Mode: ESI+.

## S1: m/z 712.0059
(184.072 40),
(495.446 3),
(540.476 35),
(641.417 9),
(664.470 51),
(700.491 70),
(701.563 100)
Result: No annotation. Retention time: 312 s.

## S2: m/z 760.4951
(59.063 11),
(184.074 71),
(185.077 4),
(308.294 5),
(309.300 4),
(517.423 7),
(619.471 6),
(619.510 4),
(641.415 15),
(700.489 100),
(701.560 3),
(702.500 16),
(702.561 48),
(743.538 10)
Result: Formula only (level 4): ion C43H71NO8P+; adduct uncertain. Retention time: 309 s.
Peak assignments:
m/z 184.074 C5H15NO4P+
m/z 308.294 C20H38NO+
m/z 517.423 C33H57O4+
m/z 619.510 C42H67O3+ loss of CH4NO5P
m/z 702.500 C42H71O6P+•

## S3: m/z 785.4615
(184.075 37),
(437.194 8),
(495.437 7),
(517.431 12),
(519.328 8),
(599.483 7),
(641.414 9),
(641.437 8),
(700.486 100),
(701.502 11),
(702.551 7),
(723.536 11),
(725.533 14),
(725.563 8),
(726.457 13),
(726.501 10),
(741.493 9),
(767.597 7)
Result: No confident match or formula. Retention time: 310 s.

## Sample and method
Sample origin: Homo sapiens
Material: plasma
Treatment: peak exercise
Method: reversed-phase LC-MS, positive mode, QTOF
Clinical group: scleroderma, low risk of PAH
Dataset: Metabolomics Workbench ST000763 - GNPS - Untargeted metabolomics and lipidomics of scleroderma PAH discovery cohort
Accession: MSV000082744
